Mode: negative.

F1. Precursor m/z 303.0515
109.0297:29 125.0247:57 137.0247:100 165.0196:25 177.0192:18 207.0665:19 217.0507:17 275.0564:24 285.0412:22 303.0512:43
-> Ion formula C15H11O7-; adduct and structure open. Collision energy 27.5.
Annotated peaks: 303.0512 precursor | 285.0412 C15H9O6- (loss of H2O) | 275.0564 C14H11O6- (loss of CO) | 217.0507 C12H9O4- (loss of C3H2O3) | 177.0192 C9H5O4- (loss of C6H6O3) | 165.0196 C8H5O4- (loss of C7H6O3) | 137.0247 C7H5O3- (loss of C8H6O4) | 125.0247 C6H5O3- (loss of C9H6O4) | 109.0297 C6H5O2- (loss of C9H6O5)

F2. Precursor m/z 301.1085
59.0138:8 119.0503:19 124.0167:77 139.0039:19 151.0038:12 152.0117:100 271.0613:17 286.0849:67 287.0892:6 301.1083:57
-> Likely formula C17H18O5 ([M-H]-, ion C17H17O5-). Collision energy 27.5.
Annotated peaks: 301.1083 precursor | 286.0849 C16H14O5-• | 271.0613 C15H11O5- (loss of C2H6) | 152.0117 C7H4O4-• | 124.0167 C6H4O3-• | 119.0503 C8H7O- (loss of C9H10O4) | 59.0138 C2H3O2-

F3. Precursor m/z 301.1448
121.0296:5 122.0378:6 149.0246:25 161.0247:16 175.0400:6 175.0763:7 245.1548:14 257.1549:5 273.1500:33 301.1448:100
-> Likely formula C18H22O4 ([M-H]-, ion C18H21O4-). Collision energy 27.5.
Annotated peaks: 301.1448 precursor | 273.1500 C17H21O3- (loss of CO) | 257.1549 C17H21O2- (loss of CO2) | 245.1548 C16H21O2- (loss of C2O2) | 175.0763 C11H11O2- (loss of C7H10O2) | 175.0400 C10H7O3- (loss of C8H14O) | 161.0247 C9H5O3- (loss of C9H16O) | 149.0246 C8H5O3- (loss of C10H16O) | 122.0378 C7H6O2-• | 121.0296 C7H5O2- (loss of C11H16O2)

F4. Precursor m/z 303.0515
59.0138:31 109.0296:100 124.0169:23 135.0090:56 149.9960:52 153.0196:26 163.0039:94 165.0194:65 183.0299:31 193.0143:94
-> Ion formula C15H11O7-; adduct and structure open. Collision energy 27.5.
Annotated peaks: 193.0143 C9H5O5- (loss of C6H6O2) | 183.0299 C8H7O5- (loss of C7H4O2) | 165.0194 C8H5O4- (loss of C7H6O3) | 153.0196 C7H5O4- (loss of C8H6O3) | 124.0169 C6H4O3-• | 109.0296 C6H5O2- (loss of C9H6O5) | 59.0138 C2H3O2-

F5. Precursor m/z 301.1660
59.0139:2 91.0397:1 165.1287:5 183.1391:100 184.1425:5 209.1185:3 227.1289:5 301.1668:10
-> Likely formula C15H26O6 ([M-H]-, ion C15H25O6-). Collision energy 27.5.
Annotated peaks: 301.1668 precursor | 227.1289 C12H19O4- (loss of C3H6O2) | 183.1391 C11H19O2- (loss of C4H6O4) | 165.1287 C11H17O- (loss of C4H8O5)

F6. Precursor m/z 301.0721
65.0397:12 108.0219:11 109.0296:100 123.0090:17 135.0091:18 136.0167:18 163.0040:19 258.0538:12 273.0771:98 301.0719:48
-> Ion formula C16H13O6-; adduct and structure open. Collision energy 27.5.
Annotated peaks: 301.0719 precursor | 273.0771 C15H13O5- (loss of CO) | 258.0538 C14H10O5-• | 136.0167 C7H4O3-• | 109.0296 C6H5O2- (loss of C10H8O4) | 108.0219 C6H4O2-• | 65.0397 C5H5-

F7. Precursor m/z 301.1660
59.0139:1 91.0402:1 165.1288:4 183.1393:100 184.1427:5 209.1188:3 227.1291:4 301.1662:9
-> Likely formula C15H26O6 ([M-H]-, ion C15H25O6-). Collision energy 27.5.
Annotated peaks: 301.1662 precursor | 227.1291 C12H19O4- (loss of C3H6O2) | 183.1393 C11H19O2- (loss of C4H6O4)

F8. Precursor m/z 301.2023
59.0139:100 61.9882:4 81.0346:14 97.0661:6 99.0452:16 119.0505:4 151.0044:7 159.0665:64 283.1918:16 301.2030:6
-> Likely formula C16H30O5 ([M-H]-, ion C16H29O5-). Collision energy 27.5.
Annotated peaks: 301.2030 precursor | 283.1918 C16H27O4- (loss of H2O) | 159.0665 C7H11O4- (loss of C9H18O) | 99.0452 C5H7O2- | 97.0661 C6H9O- | 81.0346 C5H5O- | 59.0139 C2H3O2-

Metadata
Study organism: Rhynchosia volubilis
Acquired on: Q Exactive
Dataset: Reference metabolome of Rhynchosia volubilis, several tissues, redundant spectra removed
